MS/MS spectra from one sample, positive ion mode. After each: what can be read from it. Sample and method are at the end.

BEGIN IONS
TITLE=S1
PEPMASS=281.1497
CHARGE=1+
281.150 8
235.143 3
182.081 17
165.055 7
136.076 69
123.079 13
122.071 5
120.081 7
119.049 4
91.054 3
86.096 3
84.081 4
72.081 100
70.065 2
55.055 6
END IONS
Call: [M+H]+ of C14H20N2O4. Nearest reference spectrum Val-Tyr, CC(C)C(N)C(=O)NC(Cc1ccc(O)cc1)C(=O)O; the fit is partial, so an isomer is as likely. Eluted at 0.5 min.
Fragment ions: 55.055: C4H7+; 72.081: C4H10N+; 91.054: C7H7+; 119.049: C8H7O+; 136.076: C8H10NO+; 165.055: C9H9O3+; 182.081: C9H12NO3+ (C5H9NO lost); 235.143: C13H19N2O2+ (CH2O2 lost); 281.150: precursor

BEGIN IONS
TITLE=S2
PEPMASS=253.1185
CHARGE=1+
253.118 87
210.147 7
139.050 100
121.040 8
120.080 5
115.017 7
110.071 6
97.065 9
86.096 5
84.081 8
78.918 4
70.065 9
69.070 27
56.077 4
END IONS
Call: C12H17N2O4+; most likely C12H16N2O4 as [M+H]+. No structure assigned. Eluted at 0.6 min.
Fragment ions: 69.070: C5H9+; 70.065: C4H8N+; 84.081: C5H10N+; 86.096: C5H12N+; 97.065: C6H9O+; 120.080: C8H10N+; 121.040: C6H5N2O+; 139.050: C6H7N2O2+; 253.118: precursor

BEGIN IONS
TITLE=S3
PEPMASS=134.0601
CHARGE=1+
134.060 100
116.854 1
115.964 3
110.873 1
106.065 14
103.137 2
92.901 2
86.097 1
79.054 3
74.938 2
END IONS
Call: Ion formula C8H8NO+; adduct and structure open. Eluted at 0.7 min.
Fragment ions: 79.054: C6H7+ (C2HNO lost); 106.065: C7H8N+ (CO lost); 134.060: precursor

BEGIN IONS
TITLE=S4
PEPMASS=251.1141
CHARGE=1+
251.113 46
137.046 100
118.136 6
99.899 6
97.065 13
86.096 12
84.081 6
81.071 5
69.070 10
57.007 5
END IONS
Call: C11H15N4O3+; most likely C11H14N4O3 as [M+H]+. No structure assigned. Eluted at 1.4 min.
Fragment ions: 69.070: C5H9+; 81.071: C6H9+; 84.081: C5H10N+; 86.096: C5H12N+; 97.065: C6H9O+; 137.046: C5H5N4O+; 251.113: precursor

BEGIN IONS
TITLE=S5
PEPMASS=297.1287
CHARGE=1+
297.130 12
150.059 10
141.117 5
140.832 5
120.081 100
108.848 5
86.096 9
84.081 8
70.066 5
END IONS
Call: [M+H]+ of C14H20N2O3S: H-Phe-Met-OH, CSCCC(NC(=O)C(N)Cc1ccccc1)C(=O)O, or an isomer much like it. Likely class: Carboxylic acids and derivatives. Eluted at 2.2 min.
Chance of each structure for C14H20N2O3S [M+H]+: H-Phe-Met-OH, CSCCC(NC(=O)C(N)Cc1ccccc1)C(=O)O 0.93; not listed 0.07
Fragment ions: 70.066: C4H8N+; 84.081: C5H10N+; 86.096: C5H12N+; 120.081: C8H10N+; 150.059: C5H12NO2S+; 297.130: precursor

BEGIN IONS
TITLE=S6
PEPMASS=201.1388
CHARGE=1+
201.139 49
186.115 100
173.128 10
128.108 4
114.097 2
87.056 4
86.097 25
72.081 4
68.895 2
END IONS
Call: C13H17N2+; most likely C13H16N2 as [M+H]+. No structure assigned. Eluted at 2.2 min.
Fragment ions: 86.097: C5H12N+; 186.115: C12H14N2+•; 201.139: precursor

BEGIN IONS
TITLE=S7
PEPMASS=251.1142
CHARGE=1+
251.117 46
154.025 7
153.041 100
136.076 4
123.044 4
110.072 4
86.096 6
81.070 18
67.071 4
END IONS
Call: C11H15N4O3+; most likely C11H14N4O3 as [M+H]+. No structure assigned. Eluted at 2.3 min.
Fragment ions: 81.070: C6H9+; 86.096: C5H12N+; 110.072: C5H8N3+; 153.041: C5H5N4O2+ (C6H10O lost); 154.025: C5H4N3O3+ (C6H11N lost); 251.117: precursor

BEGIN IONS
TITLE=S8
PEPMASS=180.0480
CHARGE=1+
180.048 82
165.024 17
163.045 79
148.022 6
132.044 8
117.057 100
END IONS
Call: C9H10NOS+; most likely C9H9NOS as [M+H]+. No structure assigned. Eluted at 2.5 min.
Chance of each structure for C9H9NOS [M+H]+: 3-methylsulfinyl-1H-indole, CS(=O)c1c[nH]c2ccccc12 0.20; not listed 0.80
Fragment ions: 117.057: C8H7N+•; 132.044: C8H6NO+ (CH4S lost); 148.022: C8H6NS+ (CH4O lost); 163.045: C9H9NS+•; 165.024: C8H7NOS+•; 180.048: precursor

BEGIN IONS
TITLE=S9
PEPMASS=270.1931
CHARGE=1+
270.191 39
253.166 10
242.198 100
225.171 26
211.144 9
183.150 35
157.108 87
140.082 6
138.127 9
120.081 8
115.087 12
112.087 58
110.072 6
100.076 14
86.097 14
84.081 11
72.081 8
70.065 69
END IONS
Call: Ion formula C12H24N5O2+; adduct and structure open. Likely class: Carboxylic acids and derivatives. Eluted at 2.6 min.
Fragment ions: 70.065: C4H8N+; 72.081: C4H10N+; 84.081: C5H10N+; 86.097: C5H12N+; 100.076: C5H10NO+; 110.072: C5H8N3+; 112.087: C5H10N3+; 115.087: C5H11N2O+; 120.081: C8H10N+; 138.127: C9H16N+; 140.082: C6H10N3O+; 157.108: C6H13N4O+; 183.150: C10H19N2O+ (C2H5N3O lost); 211.144: C11H19N2O2+ (CH5N3 lost); 225.171: C11H21N4O+ (CH3NO lost); 242.198: C11H24N5O+ (CO lost); 253.166: C12H21N4O2+ (NH3 lost); 270.191: precursor

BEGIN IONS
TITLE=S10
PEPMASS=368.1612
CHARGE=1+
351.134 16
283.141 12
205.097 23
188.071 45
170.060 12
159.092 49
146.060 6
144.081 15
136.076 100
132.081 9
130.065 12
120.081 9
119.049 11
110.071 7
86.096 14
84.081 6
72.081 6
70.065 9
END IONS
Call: C20H22N3O4+; most likely C20H21N3O4 as [M+H]+. No structure assigned. Likely class: Carboxylic acids and derivatives. Eluted at 2.6 min.
Chance of each structure for C20H21N3O4 [M+H]+: YW dipeptide, NC(Cc1ccc(O)cc1)C(=O)NC(Cc1c[nH]c2ccccc12)C(=O)O 0.50; Tryptophyltyrosine, NC(Cc1c[nH]c2ccccc12)C(=O)NC(Cc1ccc(O)cc1)C(=O)O 0.09; NC(Cc1ccc(O)cc1)C(=O)OC(=O)C(N)Cc1c[nH]c2ccccc12 0.07; NC(Cc1ccc(OC(=O)C(N)Cc2c[nH]c3ccccc23)cc1)C(=O)O 0.03; not listed 0.31
Fragment ions: 70.065: C4H8N+; 72.081: C4H10N+; 84.081: C5H10N+; 86.096: C5H12N+; 110.071: C5H8N3+; 119.049: C8H7O+; 120.081: C8H10N+; 130.065: C9H8N+; 132.081: C9H10N+; 136.076: C8H10NO+; 144.081: C10H10N+; 146.060: C9H8NO+; 159.092: C10H11N2+; 170.060: C11H8NO+; 188.071: C11H10NO2+; 205.097: C11H13N2O2+; 351.134: C20H19N2O4+ (NH3 lost)

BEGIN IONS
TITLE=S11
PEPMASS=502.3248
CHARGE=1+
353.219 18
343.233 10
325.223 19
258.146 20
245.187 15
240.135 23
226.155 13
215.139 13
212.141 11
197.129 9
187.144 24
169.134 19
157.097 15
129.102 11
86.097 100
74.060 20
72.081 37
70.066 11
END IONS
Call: C23H44N5O7+; most likely C23H43N5O7 as [M+H]+. No structure assigned. Eluted at 3.0 min.
Fragment ions: 70.066: C4H8N+; 72.081: C4H10N+; 74.060: C3H8NO+; 86.097: C5H12N+; 129.102: C6H13N2O+; 157.097: C7H13N2O2+; 169.134: C9H17N2O+; 187.144: C9H19N2O2+; 197.129: C10H17N2O2+; 215.139: C10H19N2O3+; 226.155: C11H20N3O2+; 240.135: C11H18N3O3+; 245.187: C12H25N2O3+; 258.146: C11H20N3O4+; 343.233: C16H31N4O4+; 353.219: C17H29N4O4+

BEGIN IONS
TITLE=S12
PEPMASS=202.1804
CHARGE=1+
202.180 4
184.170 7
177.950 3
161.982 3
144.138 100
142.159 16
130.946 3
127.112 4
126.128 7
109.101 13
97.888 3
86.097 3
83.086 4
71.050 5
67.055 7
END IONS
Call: C11H24NO2+; most likely C11H23NO2 as [M+H]+. No structure assigned. Eluted at 3.1 min.
Fragment ions: 67.055: C5H7+; 71.050: C4H7O+; 109.101: C8H13+ (C3H11NO2 lost); 126.128: C8H16N+ (C3H8O2 lost); 142.159: C9H20N+ (C2H4O2 lost); 144.138: C8H18NO+ (C3H6O lost); 184.170: C11H22NO+ (H2O lost); 202.180: precursor

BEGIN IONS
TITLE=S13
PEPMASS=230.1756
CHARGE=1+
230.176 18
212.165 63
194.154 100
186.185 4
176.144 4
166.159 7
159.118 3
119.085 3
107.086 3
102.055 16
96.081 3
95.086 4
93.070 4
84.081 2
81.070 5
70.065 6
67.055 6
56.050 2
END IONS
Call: C12H24NO3+; most likely C12H23NO3 as [M+H]+. No structure assigned. Eluted at 3.1 min.
Fragment ions: 67.055: C5H7+; 70.065: C4H8N+; 81.070: C6H9+; 93.070: C7H9+; 102.055: C4H8NO2+; 166.159: C11H20N+ (CH2O2 + H2O lost); 176.144: C12H18N+ (3 H2O lost); 194.154: C12H20NO+ (2 H2O lost); 212.165: C12H22NO2+ (H2O lost); 230.176: precursor

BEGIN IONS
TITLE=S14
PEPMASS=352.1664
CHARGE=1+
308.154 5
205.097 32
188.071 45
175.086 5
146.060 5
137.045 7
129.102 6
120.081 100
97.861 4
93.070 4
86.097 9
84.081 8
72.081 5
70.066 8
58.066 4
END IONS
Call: [M+H]+, C20H21N3O3, NC(Cc1ccccc1)C(=O)NC(Cc1c[nH]c2ccccc12)C(=O)O, H-phe-trp-oh [level 2]. Eluted at 3.1 min.
Fragment ions: 70.066: C4H8N+; 72.081: C4H10N+; 84.081: C5H10N+; 86.097: C5H12N+; 120.081: C8H10N+ phenylalanine immonium; 129.102: C6H13N2O+; 146.060: C9H8NO+; 175.086: C10H11N2O+; 188.071: C11H10NO2+; 205.097: C11H13N2O2+

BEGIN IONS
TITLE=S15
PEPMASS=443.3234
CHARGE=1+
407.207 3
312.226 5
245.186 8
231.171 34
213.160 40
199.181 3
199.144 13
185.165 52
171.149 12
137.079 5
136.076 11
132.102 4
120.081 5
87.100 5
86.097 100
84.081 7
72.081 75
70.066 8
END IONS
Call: C22H43N4O5+; most likely C22H42N4O5 as [M+H]+. No structure assigned. Eluted at 3.2 min.
Fragment ions: 70.066: C4H8N+; 72.081: C4H10N+; 84.081: C5H10N+; 86.097: C5H12N+; 120.081: C8H10N+; 136.076: C8H10NO+; 171.149: C9H19N2O+; 185.165: C10H21N2O+; 199.144: C10H19N2O2+; 213.160: C11H21N2O2+; 231.171: C11H23N2O3+; 245.186: C12H25N2O3+

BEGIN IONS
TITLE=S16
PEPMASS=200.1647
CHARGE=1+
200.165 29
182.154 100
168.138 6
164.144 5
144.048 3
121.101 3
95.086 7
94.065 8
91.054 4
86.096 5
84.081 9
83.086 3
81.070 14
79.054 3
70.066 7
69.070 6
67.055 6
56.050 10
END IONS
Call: C11H22NO2+; most likely C11H21NO2 as [M+H]+. No structure assigned. Eluted at 3.2 min.
Chance of each structure: 11-iminoundecanoic acid, N=CCCCCCCCCCC(=O)O as [M+H]+ 0.25; 11-amino-10-hydroxyundecanoic acid, NCC(O)CCCCCCCCC(=O)O as [M+H-H2O]+ 0.08; not listed 0.67
Fragment ions: 56.050: C3H6N+; 67.055: C5H7+; 69.070: C5H9+; 70.066: C4H8N+; 81.070: C6H9+; 84.081: C5H10N+; 86.096: C5H12N+; 94.065: C6H8N+; 95.086: C7H11+; 164.144: C11H18N+ (2 H2O lost); 168.138: C10H18NO+ (CH4O lost); 182.154: C11H20NO+ (H2O lost); 200.165: precursor

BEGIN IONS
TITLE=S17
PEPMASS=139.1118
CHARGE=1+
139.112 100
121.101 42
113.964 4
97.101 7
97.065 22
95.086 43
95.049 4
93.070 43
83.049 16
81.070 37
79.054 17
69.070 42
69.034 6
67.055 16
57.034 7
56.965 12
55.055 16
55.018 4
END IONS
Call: Level 3: related to the [M+H-2H2O]+ ion of 10-Hydroxydecanoic acid, O=C(O)CCCCCCCCCO, with -CH2 (-14.0157 Da). Ion formula C9H15O+. The link is tentative. Eluted at 3.3 min.
Fragment ions: 55.018: C3H3O+ (C6H12 lost); 55.055: C4H7+ (C5H8O lost); 57.034: C3H5O+ (C6H10 lost); 67.055: C5H7+ (C4H8O lost); 69.034: C4H5O+ (C5H10 lost); 69.070: C5H9+ (C4H6O lost); 79.054: C6H7+ (C3H8O lost); 81.070: C6H9+ (C3H6O lost); 83.049: C5H7O+ (C4H8 lost); 93.070: C7H9+ (C2H6O lost); 95.049: C6H7O+ (C3H8 lost); 95.086: C7H11+ (C2H4O lost); 97.065: C6H9O+ (C3H6 lost); 97.101: C7H13+ (C2H2O lost); 139.112: precursor

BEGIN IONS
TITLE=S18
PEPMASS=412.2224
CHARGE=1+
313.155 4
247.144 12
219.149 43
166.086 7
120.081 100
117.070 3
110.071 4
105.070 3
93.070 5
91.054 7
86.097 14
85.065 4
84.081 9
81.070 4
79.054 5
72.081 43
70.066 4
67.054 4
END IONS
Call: C23H30N3O4+; most likely C23H29N3O4 as [M+H]+. No structure assigned. Eluted at 3.4 min.
Chance of each structure for C23H29N3O4 [M+H]+: Val-Phe-Phe, CC(C)C(N)C(=O)NC(Cc1ccccc1)C(=O)NC(Cc1ccccc1)C(=O)O 0.30; Phe-Val-Phe, CC(C)C(NC(=O)C(N)Cc1ccccc1)C(=O)NC(Cc1ccccc1)C(=O)O 0.04; not listed 0.66
Fragment ions: 67.054: C5H7+; 72.081: C4H10N+; 79.054: C6H7+; 84.081: C5H10N+; 86.097: C5H12N+; 91.054: C7H7+; 93.070: C7H9+; 110.071: C5H8N3+; 120.081: C8H10N+; 166.086: C9H12NO2+; 219.149: C13H19N2O+; 247.144: C14H19N2O2+; 313.155: C18H21N2O3+ (C5H9NO lost)

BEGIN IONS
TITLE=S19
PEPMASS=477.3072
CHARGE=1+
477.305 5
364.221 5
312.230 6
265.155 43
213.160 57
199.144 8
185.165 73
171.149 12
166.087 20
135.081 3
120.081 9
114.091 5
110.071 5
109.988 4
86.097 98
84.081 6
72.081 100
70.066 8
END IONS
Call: C25H41N4O5+; most likely C25H40N4O5 as [M+H]+. No structure assigned. Likely class: Polypeptides. Eluted at 3.4 min.
Chance of each structure for C25H40N4O5 [M+H]+: CCC(C)C(N)C(=O)NC(C(=O)NC(C(=O)NC(Cc1ccccc1)C(=O)O)C(C)C)C(C)C (in silico) 0.19; CC(C)CC(N)C(=O)NC(C(=O)NC(C(=O)NC(Cc1ccccc1)C(=O)O)C(C)C)C(C)C (in silico) 0.03; not listed 0.78
Fragment ions: 70.066: C4H8N+; 72.081: C4H10N+; 84.081: C5H10N+; 86.097: C5H12N+; 110.071: C5H8N3+; 114.091: C6H12NO+; 120.081: C8H10N+; 166.087: C9H12NO2+; 171.149: C9H19N2O+; 185.165: C10H21N2O+; 199.144: C10H19N2O2+; 213.160: C11H21N2O2+; 265.155: C14H21N2O3+; 477.305: precursor

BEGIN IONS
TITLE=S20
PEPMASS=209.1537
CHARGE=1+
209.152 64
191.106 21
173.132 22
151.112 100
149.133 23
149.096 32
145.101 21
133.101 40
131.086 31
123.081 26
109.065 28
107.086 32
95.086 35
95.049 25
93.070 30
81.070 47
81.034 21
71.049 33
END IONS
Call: Not annotated. Eluted at 3.5 min.

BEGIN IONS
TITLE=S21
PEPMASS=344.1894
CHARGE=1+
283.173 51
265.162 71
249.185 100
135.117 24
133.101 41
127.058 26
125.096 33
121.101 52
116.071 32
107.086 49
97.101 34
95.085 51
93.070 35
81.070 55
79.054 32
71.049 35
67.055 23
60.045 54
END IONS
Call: Ion formula probably C17H30NO4S+. Eluted at 3.5 min.
Fragment ions: 60.045: C2H6NO+; 67.055: C5H7+; 71.049: C4H7O+; 79.054: C6H7+; 81.070: C6H9+; 93.070: C7H9+; 95.085: C7H11+; 97.101: C7H13+; 107.086: C8H11+; 116.071: C5H10NO2+; 125.096: C8H13O+; 127.058: C7H11S+; 249.185: C16H25O2+ (CH5NO2S lost); 265.162: C16H25OS+ (CH5NO3 lost); 283.173: C16H27O2S+ (CH3NO2 lost)

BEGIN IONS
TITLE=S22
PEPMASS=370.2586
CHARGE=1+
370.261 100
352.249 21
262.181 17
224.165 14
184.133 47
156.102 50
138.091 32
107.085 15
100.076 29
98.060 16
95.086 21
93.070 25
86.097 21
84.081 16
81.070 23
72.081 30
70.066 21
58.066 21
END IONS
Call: Ion formula probably C20H36NO5+. Eluted at 3.6 min.
Fragment ions: 58.066: C3H8N+; 70.066: C4H8N+; 72.081: C4H10N+; 81.070: C6H9+; 84.081: C5H10N+; 86.097: C5H12N+; 93.070: C7H9+; 95.086: C7H11+; 98.060: C5H8NO+; 100.076: C5H10NO+; 107.085: C8H11+; 138.091: C8H12NO+; 156.102: C8H14NO2+; 184.133: C10H18NO2+; 224.165: C13H22NO2+; 352.249: C20H34NO4+ (H2O lost); 370.261: precursor

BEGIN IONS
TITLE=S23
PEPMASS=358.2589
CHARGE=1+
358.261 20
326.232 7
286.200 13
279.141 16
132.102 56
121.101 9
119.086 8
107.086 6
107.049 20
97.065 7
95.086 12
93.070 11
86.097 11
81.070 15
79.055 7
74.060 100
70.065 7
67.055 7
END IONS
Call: Ion formula C19H36NO5+; adduct and structure open. Eluted at 3.7 min.
Fragment ions: 67.055: C5H7+; 70.065: C4H8N+; 74.060: C3H8NO+; 79.055: C6H7+; 81.070: C6H9+; 86.097: C5H12N+; 93.070: C7H9+; 95.086: C7H11+; 97.065: C6H9O+; 107.049: C7H7O+; 107.086: C8H11+; 119.086: C9H11+; 132.102: C6H14NO2+; 326.232: C18H32NO4+ (CH4O lost); 358.261: precursor

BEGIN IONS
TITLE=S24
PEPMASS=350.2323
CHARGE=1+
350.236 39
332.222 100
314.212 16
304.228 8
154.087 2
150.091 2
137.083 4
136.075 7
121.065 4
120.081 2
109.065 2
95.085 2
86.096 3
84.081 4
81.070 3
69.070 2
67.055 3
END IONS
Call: Ion formula C20H32NO4+; adduct and structure open. Eluted at 3.8 min.
Fragment ions: 121.065: C8H9O+; 136.075: C8H10NO+; 304.228: C19H30NO2+ (CH2O2 lost); 314.212: C20H28NO2+ (2 H2O lost); 332.222: C20H30NO3+ (H2O lost); 350.236: precursor

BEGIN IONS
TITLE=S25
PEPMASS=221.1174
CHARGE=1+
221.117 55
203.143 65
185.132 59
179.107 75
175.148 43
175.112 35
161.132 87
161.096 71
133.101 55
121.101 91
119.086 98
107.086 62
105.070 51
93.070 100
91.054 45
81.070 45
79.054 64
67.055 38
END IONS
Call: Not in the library, but it fragments like Eremofortin B (C=C(C)C1CC2(C)C(=CC1=O)C1OC1C(O)C2C) offset by -28.0313 = -C2H4. Ion C13H17O3+, neutral C13H16O3. The link is tentative. Eluted at 3.8 min.
Fragment ions: 67.055: C5H7+; 79.054: C6H7+; 81.070: C6H9+; 91.054: C7H7+; 93.070: C7H9+; 105.070: C8H9+; 107.086: C8H11+; 119.086: C9H11+; 161.096: C11H13O+ (C2H4O2 lost); 175.112: C12H15O+ (CH2O2 lost); 179.107: C11H15O2+ (C2H2O lost); 221.117: precursor

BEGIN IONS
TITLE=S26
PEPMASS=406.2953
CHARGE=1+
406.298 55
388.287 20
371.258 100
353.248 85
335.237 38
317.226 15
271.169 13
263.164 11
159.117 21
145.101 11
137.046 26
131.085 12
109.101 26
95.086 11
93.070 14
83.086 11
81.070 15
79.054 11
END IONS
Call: Unassigned. Eluted at 3.8 min.

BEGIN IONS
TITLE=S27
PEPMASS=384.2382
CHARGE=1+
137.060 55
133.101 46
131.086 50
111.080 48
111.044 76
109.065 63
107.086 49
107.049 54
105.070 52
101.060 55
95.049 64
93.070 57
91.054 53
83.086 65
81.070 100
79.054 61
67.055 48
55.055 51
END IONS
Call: C20H34NO6+; most likely C20H30O6 as [M+NH4]+. No structure assigned. Eluted at 3.9 min.
Fragment ions: 55.055: C4H7+; 67.055: C5H7+; 79.054: C6H7+; 81.070: C6H9+; 83.086: C6H11+; 91.054: C7H7+; 93.070: C7H9+; 95.049: C6H7O+; 101.060: C5H9O2+; 105.070: C8H9+; 107.049: C7H7O+; 107.086: C8H11+; 109.065: C7H9O+; 111.044: C6H7O2+; 111.080: C7H11O+; 137.060: C8H9O2+

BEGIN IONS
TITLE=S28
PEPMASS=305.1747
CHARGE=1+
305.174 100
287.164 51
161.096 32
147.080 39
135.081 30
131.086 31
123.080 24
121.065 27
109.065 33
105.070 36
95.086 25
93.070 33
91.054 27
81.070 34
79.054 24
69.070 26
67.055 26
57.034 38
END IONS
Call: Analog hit: Resocortol | CCC(=O)C1(O)CCC2C3CCC4=CC(=O)CCC4(C)C3C(O)CC21C | [M+H]+ | delta -56.0626 | -C4H8. Formula C18H24O4, [M+H]+. The link is tentative. Eluted at 4.0 min.
Fragment ions: 57.034: C3H5O+; 67.055: C5H7+; 69.070: C5H9+; 79.054: C6H7+; 81.070: C6H9+; 91.054: C7H7+; 93.070: C7H9+; 95.086: C7H11+; 105.070: C8H9+; 109.065: C7H9O+; 121.065: C8H9O+; 123.080: C8H11O+; 135.081: C9H11O+; 147.080: C10H11O+; 161.096: C11H13O+; 305.174: precursor

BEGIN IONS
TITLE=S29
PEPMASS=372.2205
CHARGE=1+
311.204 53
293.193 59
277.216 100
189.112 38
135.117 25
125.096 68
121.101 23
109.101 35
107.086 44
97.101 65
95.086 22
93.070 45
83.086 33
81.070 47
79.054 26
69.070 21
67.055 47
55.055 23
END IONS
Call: Formula C19H33NO4S ([M+H]+), rings plus double bonds: 4. No structure assigned. Eluted at 4.1 min.
Fragment ions: 55.055: C4H7+; 67.055: C5H7+; 69.070: C5H9+; 79.054: C6H7+; 81.070: C6H9+; 83.086: C6H11+; 93.070: C7H9+; 95.086: C7H11+; 97.101: C7H13+; 107.086: C8H11+; 109.101: C8H13+; 125.096: C8H13O+; 189.112: C9H17O4+; 277.216: C18H29O2+ (CH5NO2S lost); 293.193: C18H29OS+ (CH5NO3 lost); 311.204: C18H31O2S+ (CH3NO2 lost)

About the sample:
Source given for the study: environmental samples
MS platform: Q Exactive
Run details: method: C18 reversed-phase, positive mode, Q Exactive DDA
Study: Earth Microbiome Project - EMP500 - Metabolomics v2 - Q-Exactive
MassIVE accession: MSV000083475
